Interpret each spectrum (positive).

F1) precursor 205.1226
93.0699 (7, C7H9+), 105.0699 (10, C8H9+), 107.0856 (8, C8H11+ (C5H6O2 lost)), 119.0857 (8, C9H11+ (C4H6O2 lost)), 121.0647 (23, C8H9O+ (C5H8O lost)), 131.0855 (14, C10H11+ (C3H6O2 lost)), 135.1166 (9, C10H15+ (C3H2O2 lost)), 145.0647 (7, C10H9O+ (C3H8O lost)), 145.1012 (31), 159.1170 (30, C12H15+ (CH2O2 lost)), 163.1119 (14, C11H15O+ (C2H2O lost)), 177.1274 (75, C12H17O+ (CO lost)), 187.1118 (13, C13H15O+ (H2O lost)), 205.1224 (100, C13H17O2+ (precursor))
-> Composition C13H17O2+; not identified further. Estimated probability 1.00. Retention 8.2 min.

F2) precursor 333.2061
145.1012 (15), 157.1013 (17, C12H13+), 171.1166 (15, C13H15+), 241.1584 (16, C17H21O+ (C3H8O3 lost)), 255.1379 (16, C17H19O2+ (C3H10O2 lost)), 255.1742 (23, C18H23O+ (C2H6O3 lost)), 259.1688 (15, C17H23O2+ (C3H6O2 lost)), 265.1587 (16, C19H21O+ (CH8O3 lost)), 273.1849 (24, C18H25O2+ (C2H4O2 lost)), 283.1688 (54, C19H23O2+ (CH6O2 lost)), 301.1792 (100, C19H25O3+ (CH4O lost)), 315.1584 (15), 315.1953 (21, C20H27O3+ (H2O lost)), 333.2061 (30, C20H29O4+ (precursor))
-> Composition C20H29O4+; not identified further. Estimated probability 1.00. Retention 8.2 min.

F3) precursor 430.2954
81.0337 (11, C5H5O+), 81.0700 (9, C6H9+), 93.0699 (15, C7H9+), 95.0492 (17, C6H7O+), 96.0808 (93, C6H10N+), 107.0855 (12, C8H11+), 109.0648 (17, C7H9O+), 109.1013 (8, C8H13+), 112.0757 (86, C6H10NO+), 119.0855 (10, C9H11+), 121.0648 (11, C8H9O+), 121.1012 (10, C9H13+), 124.0757 (10, C7H10NO+), 430.2952 (100, C26H40NO4+ (precursor))
-> Composition C26H40NO4+; not identified further. Estimated probability 1.00. Retention 8.2 min.

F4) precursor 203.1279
79.0544 (2), 83.0857 (100, C6H11+), 93.0700 (6, C7H9+), 95.0856 (3), 97.0649 (3), 111.0805 (85, C7H11O+ (C3H8O3 lost)), 121.0649 (5, C8H9O+ (C2H10O3 lost)), 125.0962 (5, C8H13O+ (C2H6O3 lost)), 129.0910 (7, C7H13O2+ (C3H6O2 lost)), 139.0754 (44, C8H11O2+ (C2H8O2 lost)), 143.1067 (17, C8H15O2+ (C2H4O2 lost)), 157.0861 (44, C8H13O3+ (C2H6O lost)), 171.1016 (6, C9H15O3+ (CH4O lost)), 189.1121 (82, C9H17O4+ (CH2 lost))
-> Ion C10H19O4+, likely [M+H]+ of C10H18O4; structure open. Estimated probability 0.99. Retention 8.2 min.
Structure candidates for C10H18O4 [M+H]+, most likely first: 8-ethoxy-8-oxooctanoic acid, CCOC(=O)CCCCCCC(=O)O, p=0.18 | Dimethyl suberate, COC(=O)CCCCCCC(=O)OC, p=0.13 | Sebacic acid, O=C(O)CCCCCCCCC(=O)O, p=0.09 | COC(=O)CCCCCCCC(=O)O, p=0.08 | other, p=0.52

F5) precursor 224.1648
110.0601 (6, C6H8NO+), 110.0964 (2), 136.0756 (2), 138.0913 (16, C8H12NO+ (C5H10O lost)), 148.0755 (2), 150.0912 (2), 152.1070 (4, C9H14NO+ (C4H8O lost)), 163.0993 (3), 164.1069 (21, C10H14NO+ (C3H8O lost)), 178.1225 (4, C11H16NO+ (C2H6O lost)), 180.1383 (2), 206.1540 (69, C13H20NO+ (H2O lost)), 224.1646 (100, C13H22NO2+ (precursor))
-> Ion C13H22NO2+, likely [M+H]+ of C13H21NO2; structure open. Estimated probability 0.84. Retention 8.2 min.

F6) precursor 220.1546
83.0857 (29, C6H11+), 93.0699 (2), 111.0805 (31, C7H11O+), 129.0908 (3), 139.0754 (21, C8H11O2+ (C2H11NO2 lost)), 143.1066 (9, C8H15O2+ (C2H7NO2 lost)), 146.1047 (2), 157.0860 (21, C8H13O3+ (C2H9NO lost)), 171.1015 (5, C9H15O3+ (CH7NO lost)), 189.1121 (100, C9H17O4+ (CH5N lost)), 203.1276 (7, C10H19O4+ (NH3 lost))
-> Ion C10H22NO4+, likely [M+NH4]+ of C10H18O4; structure open. Class: Fatty Acyls. Estimated probability 0.99. Retention 8.2 min.
Structure candidates for C10H18O4 [M+NH4]+, most likely first: Dimethyl suberate, COC(=O)CCCCCCC(=O)OC, p=0.43 | COC(=O)CCCCCCCC(=O)O, p=0.04 | Sebacic acid, O=C(O)CCCCCCCCC(=O)O, p=0.03 | other, p=0.50

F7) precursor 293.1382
95.0856 (70, C7H11+), 141.0547 (36, C7H9O3+), 145.1012 (33), 159.1169 (44, C12H15+), 167.1067 (30, C10H15O2+), 187.1118 (40, C13H15O+), 201.0912 (40, C13H13O2+ (C3H8O3 lost)), 215.1071 (91, C14H15O2+ (C2H6O3 lost)), 215.1422 (29, C15H19O+ (CH2O4 lost)), 233.1170 (79, C14H17O3+ (C2H4O2 lost)), 243.1016 (74, C15H15O3+ (CH6O2 lost)), 261.1122 (100, C15H17O4+ (CH4O lost)), 275.1639 (38), 293.1379 (58, C16H21O5+ (precursor))
-> Composition C16H21O5+; not identified further. Estimated probability 1.00. Retention 8.2 min.

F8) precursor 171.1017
83.0857 (100, C6H11+ (C3H4O3 lost)), 88.9526 (6), 89.0710 (27), 93.0699 (13, C7H9+ (C2H6O3 lost)), 95.0856 (5, C7H11+ (C2H4O3 lost)), 97.0648 (6, C6H9O+ (C3H6O2 lost)), 111.0805 (28, C7H11O+ (C2H4O2 lost)), 121.0647 (4, C8H9O+ (CH6O2 lost)), 125.0960 (5, C8H13O+ (CH2O2 lost)), 128.0619 (4), 139.0753 (5, C8H11O2+ (CH4O lost)), 143.0855 (9), 156.0935 (7), 171.1005 (4, C9H15O3+ (precursor))
-> Composition C9H15O3+; not identified further. Estimated probability 1.00. Retention 8.2 min.

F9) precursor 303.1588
119.0856 (26, C9H11+), 133.1014 (24), 145.1013 (27), 183.1164 (30, C14H15+), 197.1324 (26, C15H17+), 201.1278 (25, C14H17O+), 211.1477 (23, C16H19+ (C2H4O4 lost)), 225.1281 (25, C16H17O+ (C2H6O3 lost)), 229.0862 (24, C14H13O3+ (C4H10O lost)), 243.1381 (40, C16H19O2+ (C2H4O2 lost)), 257.1534 (40, C17H21O2+ (CH2O2 lost)), 285.1486 (43, C18H21O3+ (H2O lost)), 285.1843 (34), 303.1581 (100, C18H23O4+ (precursor))
-> Composition C18H23O4+; not identified further. Estimated probability 1.00. Retention 8.3 min.

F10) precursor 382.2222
227.1436 (25), 269.1536 (45, C18H21O2+), 287.1636 (54, C18H23O3+ (C2H9NO3 lost)), 297.1479 (29, C19H21O3+ (CH11NO3 lost)), 301.1795 (44, C19H25O3+ (CH7NO3 lost)), 305.1736 (24, C18H25O4+ (C2H7NO2 lost)), 315.1586 (48, C19H23O4+ (CH9NO2 lost)), 319.1902 (43, C19H27O4+ (CH5NO2 lost)), 329.1741 (58, C20H25O4+ (2 H2O + NH3 lost)), 333.1697 (55, C19H25O5+ (CH7NO lost)), 347.1476 (26), 347.1853 (100, C20H27O5+ (H2O + NH3 lost)), 365.1579 (30), 365.1961 (67, C20H29O6+ (NH3 lost))
-> Ion C20H32NO6+, likely [M+NH4]+ of C20H28O6; structure open. Estimated probability 0.97. Retention 8.3 min.

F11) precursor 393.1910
95.0855 (37, C7H11+), 105.0699 (39, C8H9+), 107.0856 (38, C8H11+), 119.0855 (51, C9H11+), 131.0856 (38, C10H11+), 145.1016 (47), 157.1013 (43, C12H13+), 159.1171 (44, C12H15+), 171.1164 (38, C13H15+), 173.0962 (51, C12H13O+), 283.1323 (38, C18H19O3+), 375.1768 (38), 375.2210 (39), 393.1888 (100, C21H29O7+ (precursor))
-> Composition C21H29O7+; not identified further. Estimated probability 0.93. Retention 8.3 min.

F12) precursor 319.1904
119.0856 (28, C9H11+), 145.1011 (32), 157.1012 (38, C12H13+), 171.1168 (32, C13H15+), 199.1120 (31, C14H15O+), 241.1225 (31, C16H17O2+ (C3H10O2 lost)), 245.1535 (29, C16H21O2+ (C3H6O2 lost)), 259.1333 (32, C16H19O3+ (C3H8O lost)), 259.1687 (28, C17H23O2+ (C2H4O2 lost)), 273.1845 (39, C18H25O2+ (CH2O2 lost)), 283.1688 (29, C19H23O2+ (2 H2O lost)), 301.1427 (29), 301.1793 (59, C19H25O3+ (H2O lost)), 319.1901 (100, C19H27O4+ (precursor))
-> Composition C19H27O4+; not identified further. Estimated probability 1.00. Possibly an in-source product of F10. Retention 8.3 min.

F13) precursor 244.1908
81.0700 (6, C6H9+), 83.0856 (7, C6H11+), 93.0699 (6, C7H9+), 107.0855 (5, C8H11+), 111.0804 (3), 121.1012 (4, C9H13+), 149.1325 (26, C11H17+ (C2H9NO3 lost)), 159.1169 (6, C12H15+ (CH11NO3 lost)), 166.1591 (19, C11H20N+ (C2H6O3 lost)), 167.1430 (13, C11H19O+ (C2H7NO2 lost)), 177.1273 (4, C12H17O+ (CH9NO2 lost)), 184.1695 (5, C11H22NO+ (C2H4O2 lost)), 194.1538 (6, C12H20NO+ (CH6O2 lost)), 212.1645 (100, C12H22NO2+ (CH4O lost))
-> Ion C13H26NO3+, likely [M+H]+ of C13H25NO3; structure open. Estimated probability 1.00. Retention 8.3 min.

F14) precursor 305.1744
107.0854 (22, C8H11+), 119.0856 (30, C9H11+), 145.1011 (23), 157.1013 (27, C12H13+), 159.1170 (27, C12H15+), 171.1168 (26, C13H15+), 185.1323 (26, C14H17+), 213.1275 (22, C15H17O+ (C3H8O3 lost)), 217.1587 (23, C15H21O+ (C3H4O3 lost)), 227.1429 (27, C16H19O+ (C2H6O3 lost)), 245.1538 (37, C16H21O2+ (C2H4O2 lost)), 259.1702 (29, C17H23O2+ (CH2O2 lost)), 287.1637 (53, C18H23O3+ (H2O lost)), 305.1740 (100, C18H25O4+ (precursor))
-> Composition C18H25O4+; not identified further. Estimated probability 1.00. Possibly an in-source product of F10. Retention 8.3 min.

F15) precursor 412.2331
271.1681 (42, C18H23O2+), 285.1487 (44, C18H21O3+), 299.1643 (65, C19H23O3+), 317.1378 (43, C18H21O5+ (C3H13NO2 lost)), 317.1746 (71, C19H25O4+ (C2H9NO3 lost)), 327.1583 (44, C20H23O4+ (CH11NO3 lost)), 331.1900 (41, C20H27O4+ (CH7NO3 lost)), 335.1856 (42, C19H27O5+ (C2H7NO2 lost)), 345.1700 (85, C20H25O5+ (CH9NO2 lost)), 349.2015 (44, C20H29O5+ (CH5NO2 lost)), 359.1848 (57, C21H27O5+ (2 H2O + NH3 lost)), 363.1811 (80, C20H27O6+ (CH7NO lost)), 377.1960 (100, C21H29O6+ (H2O + NH3 lost)), 395.2112 (44)
-> Ion C21H34NO7+, likely [M+NH4]+ of C21H30O7; structure open. Estimated probability 0.96. Retention 8.3 min.

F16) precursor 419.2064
93.0700 (16, C7H9+), 95.0492 (17, C6H7O+), 95.0855 (24, C7H11+), 107.0854 (25, C8H11+), 109.0646 (23, C7H9O+), 119.0855 (23, C9H11+), 123.0804 (17, C8H11O+), 131.0854 (18, C10H11+), 133.1011 (21), 135.0805 (20, C9H11O+), 145.1007 (21), 341.1736 (20, C21H25O4+ (C2H6O3 lost)), 387.1805 (17, C22H27O6+ (CH4O lost)), 419.2075 (100, C23H31O7+ (precursor))
-> Ion C23H31O7+, likely [M+H]+ of C23H30O7; structure open. Estimated probability 0.81. Retention 8.3 min.

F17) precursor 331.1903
133.1010 (20), 135.0802 (19, C9H11O+), 183.1172 (23, C14H15+), 197.1325 (23, C15H17+), 211.1483 (23, C16H19+), 225.1281 (20, C16H17O+), 253.1592 (22, C18H21O+ (C2H6O3 lost)), 271.1331 (20, C17H19O3+ (C3H8O lost)), 271.1680 (24), 285.1843 (31, C19H25O2+ (CH2O2 lost)), 295.1685 (21, C20H23O2+ (2 H2O lost)), 299.1645 (19, C19H23O3+ (CH4O lost)), 313.1792 (54, C20H25O3+ (H2O lost)), 331.1898 (100, C20H27O4+ (precursor))
-> Composition C20H27O4+; not identified further. Estimated probability 0.99. Retention 8.4 min.

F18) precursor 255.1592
95.0855 (5, C7H11+), 109.1012 (18, C8H13+), 125.0961 (4, C8H13O+), 135.0805 (5, C9H11O+), 137.0961 (6, C9H13O+), 139.0753 (13, C8H11O2+), 141.0004 (5), 149.1326 (12, C11H17+), 151.1482 (12, C11H19+), 158.0271 (5), 167.1431 (9, C11H19O+ (C3H4O3 lost)), 191.1431 (4, C13H19O+ (CH2O2 + H2O lost)), 195.1379 (100, C12H19O2+ (C2H4O2 lost)), 255.1591 (9, C14H23O4+ (precursor))
-> Composition C14H23O4+; not identified further. Estimated probability 0.99. Retention 8.4 min.

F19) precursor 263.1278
97.0649 (19, C6H9O+), 125.0597 (35, C7H9O2+), 151.0753 (37, C9H11O2+), 157.1013 (11, C12H13+), 177.0909 (10, C11H13O2+ (C4H6O2 lost)), 185.0962 (12, C13H13O+ (C2H6O3 lost)), 189.0909 (13, C12H13O2+ (C3H6O2 lost)), 189.1270 (9, C13H17O+ (C2H2O3 lost)), 203.1065 (14, C13H15O2+ (C2H4O2 lost)), 203.1426 (9), 217.1226 (19, C14H17O2+ (CH2O2 lost)), 245.1171 (14, C15H17O3+ (H2O lost)), 245.1535 (16), 263.1278 (100, C15H19O4+ (precursor))
-> Composition C15H19O4+; not identified further. Estimated probability 1.00. Retention 8.5 min.

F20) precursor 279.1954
121.1011 (9, C9H13+), 145.1012 (17), 149.0962 (44, C10H13O+), 159.1170 (14, C12H15+), 163.1118 (19, C11H15O+), 187.1481 (10, C14H19+ (C3H8O3 lost)), 191.1066 (14, C12H15O2+ (C5H12O lost)), 201.1638 (10, C15H21+ (C2H6O3 lost)), 203.1431 (10, C14H19O+ (C3H8O2 lost)), 205.1588 (28, C14H21O+ (C3H6O2 lost)), 219.1744 (14, C15H23O+ (C2H4O2 lost)), 223.1329 (15, C13H19O3+ (C4H8 lost)), 247.1693 (38, C16H23O2+ (CH4O lost)), 279.1952 (100, C17H27O3+ (precursor))
-> Composition C17H27O3+; not identified further. Estimated probability 1.00. Retention 8.5 min.

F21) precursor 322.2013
83.0484 (5), 119.0856 (7, C9H11+), 159.1171 (2, C12H15+), 171.1169 (3, C13H15+), 173.0961 (3), 187.1120 (8, C13H15O+), 189.1274 (5, C13H17O+), 227.1432 (7, C16H19O+ (C2H9NO3 lost)), 241.1590 (7, C17H21O+ (CH7NO3 lost)), 259.1695 (3, C17H23O2+ (CH5NO2 lost)), 269.1537 (6, C18H21O2+ (2 H2O + NH3 lost)), 287.1639 (100, C18H23O3+ (H2O + NH3 lost)), 305.1743 (28, C18H25O4+ (NH3 lost)), 322.2025 (14, C18H28NO4+ (precursor))
-> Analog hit: Psilostachyin B | C=C1C(=O)OC2C1CCC(C)=C1CCC(=O)OC12C | [M+NH4]+ | delta +42.0470 | +C3H6. (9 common, 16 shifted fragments) Formula C18H24O4, [M+NH4]+. Treat the relationship as a lead only. Retention 8.5 min.

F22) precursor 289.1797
119.0856 (24, C9H11+), 145.1012 (29), 159.1167 (24, C12H15+), 160.0756 (24), 171.1166 (32, C13H15+), 183.1165 (36, C14H15+), 185.1324 (29, C14H17+), 187.1119 (24, C13H15O+), 187.1481 (26, C14H19+), 201.1275 (33, C14H17O+ (C4H8O2 lost)), 215.1431 (46, C15H19O+ (C3H6O2 lost)), 229.1228 (27, C15H17O2+ (C3H8O lost)), 271.1689 (49, C18H23O2+ (H2O lost)), 289.1793 (100, C18H25O3+ (precursor))
-> Composition C18H25O3+; not identified further. Estimated probability 0.98. Retention 8.5 min.

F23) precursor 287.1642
93.0699 (53, C7H9+), 107.0854 (44, C8H11+), 119.0856 (19, C9H11+), 121.0648 (47, C8H9O+), 135.0803 (93, C9H11O+), 157.1011 (27, C12H13+), 163.0753 (95, C10H11O2+), 171.1166 (21, C13H15+), 185.0965 (20, C13H13O+), 195.1014 (87, C11H15O3+ (C7H8 lost)), 223.0957 (24), 227.1457 (20), 269.1544 (22, C18H21O2+ (H2O lost)), 287.1636 (100, C18H23O3+ (precursor))
-> Composition C18H23O3+; not identified further. Estimated probability 0.99. Retention 8.5 min.

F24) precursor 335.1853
107.0857 (44, C8H11+), 119.0856 (55, C9H11+), 121.1011 (41, C9H13+), 133.1013 (51), 145.1010 (46), 171.1169 (43, C13H15+), 173.0966 (41, C12H13O+), 197.1326 (45, C15H17+), 257.1538 (58, C17H21O2+ (C2H6O3 lost)), 285.1484 (43, C18H21O3+ (CH6O2 lost)), 289.1797 (44, C18H25O3+ (CH2O2 lost)), 303.1585 (58, C18H23O4+ (CH4O lost)), 317.1746 (66, C19H25O4+ (H2O lost)), 335.1841 (100, C19H27O5+ (precursor))
-> Composition C19H27O5+; not identified further. Estimated probability 1.00. Retention 8.6 min.

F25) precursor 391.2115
93.0697 (24, C7H9+), 101.0420 (30), 105.0697 (22, C8H9+), 107.0856 (29, C8H11+), 133.1014 (27), 145.1009 (24), 149.0234 (100, C8H5O3+), 157.1014 (31, C12H13+), 295.1684 (22, C20H23O2+ (C2H8O4 lost)), 299.1629 (22, C19H23O3+ (C3H8O3 lost)), 313.1793 (22, C20H25O3+ (C2H6O3 lost)), 341.1740 (22, C21H25O4+ (CH6O2 lost)), 373.2019 (35, C22H29O5+ (H2O lost)), 391.2115 (81, C22H31O6+ (precursor))
-> Composition C22H31O6+; not identified further. Estimated probability 1.00. Retention 8.6 min.

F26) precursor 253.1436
119.0857 (8, C9H11+), 133.1012 (13), 135.1167 (45, C10H15+), 147.1168 (9, C11H15+), 149.0962 (12, C10H13O+), 149.1326 (7, C11H17+), 161.0962 (8, C11H13O+ (C3H8O3 lost)), 175.1117 (16, C12H15O+ (C2H6O3 lost)), 179.1068 (8, C11H15O2+ (C3H6O2 lost)), 181.0862 (12, C10H13O3+ (C4H8O lost)), 193.1221 (12, C12H17O2+ (C2H4O2 lost)), 203.1068 (11, C13H15O2+ (CH6O2 lost)), 221.1172 (32, C13H17O3+ (CH4O lost)), 253.1431 (100, C14H21O4+ (precursor))
-> Ion C14H21O4+, likely [M+H]+ of C14H20O4; structure open. Estimated probability 0.87. Retention 8.6 min.

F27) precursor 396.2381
121.1012 (12, C9H13+), 159.1169 (14, C12H15+), 201.1275 (7, C14H17O+), 205.1225 (8, C13H17O2+), 221.1537 (22, C14H21O2+), 229.1224 (11), 245.1536 (10, C16H21O2+), 247.1326 (10, C15H19O3+), 259.1692 (9, C17H23O2+), 269.1538 (7, C18H21O2+), 287.1636 (8, C18H23O3+), 329.1747 (7, C20H25O4+ (CH9NO2 lost)), 347.1855 (100, C20H27O5+ (CH7NO lost)), 361.2013 (9, C21H29O5+ (H2O + NH3 lost))
-> Ion C21H34NO6+, likely [M+NH4]+ of C21H30O6; structure open. Estimated probability 0.99. Retention 8.6 min.

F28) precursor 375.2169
81.0699 (22, C6H9+), 95.0855 (27, C7H11+), 107.0852 (29, C8H11+), 131.0852 (23, C10H11+), 133.1011 (27), 145.1019 (22), 157.1011 (24, C12H13+), 183.1163 (23, C14H15+), 297.1484 (33, C19H21O3+ (C3H10O2 lost)), 315.1583 (22, C19H23O4+ (C3H8O lost)), 339.1939 (24), 343.1861 (24), 357.2070 (34, C22H29O4+ (H2O lost)), 375.2166 (100, C22H31O5+ (precursor))
-> Composition C22H31O5+; not identified further. Estimated probability 1.00. Retention 8.7 min.

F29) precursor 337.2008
93.0700 (63, C7H9+), 95.0854 (61, C7H11+), 107.0854 (70, C8H11+), 119.0856 (64, C9H11+), 145.1012 (66), 157.1010 (66, C12H13+), 171.1165 (63, C13H15+), 217.1228 (63, C14H17O2+), 259.1335 (82, C16H19O3+ (C3H10O2 lost)), 259.1689 (100, C17H23O2+ (C2H6O3 lost)), 287.1642 (98, C18H23O3+ (CH6O2 lost)), 305.1747 (88, C18H25O4+ (CH4O lost)), 319.1906 (77, C19H27O4+ (H2O lost)), 337.2007 (86, C19H29O5+ (precursor))
-> Composition C19H29O5+; not identified further. Estimated probability 0.97. Retention 8.7 min.

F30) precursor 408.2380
107.0856 (15, C8H11+), 121.1012 (15, C9H13+), 133.1013 (18), 135.1166 (13, C10H15+), 161.0960 (21, C11H13O+), 177.0910 (14, C11H13O2+), 179.1064 (39, C11H15O2+), 195.1014 (28, C11H15O3+), 213.1124 (13, C11H17O4+), 295.1693 (13, C20H23O2+), 341.1749 (14, C21H25O4+ (CH9NO2 lost)), 359.1862 (19, C21H27O5+ (CH7NO lost)), 373.2011 (33, C22H29O5+ (H2O + NH3 lost)), 391.2124 (100, C22H31O6+ (NH3 lost))
-> Ion C22H34NO6+, likely [M+NH4]+ of C22H30O6; structure open. Estimated probability 0.98. Retention 8.8 min.
Structure candidates for C22H30O6 [M+NH4]+, most likely first: Neoquassin, COC1=CC(C)C2CC3OC(O)CC4C(C)=C(OC)C(=O)C(C2(C)C1=O)C34C, p=0.11 | other, p=0.89

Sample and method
Source given for the study: environmental samples
Mass spectrometer: Q Exactive
Method: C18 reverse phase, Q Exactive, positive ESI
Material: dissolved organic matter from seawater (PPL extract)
Extract: solid phase extraction (PPL), methanol
Project: Lab ETNP 2017 and 2018
Keywords: DOM, marine metabolomes
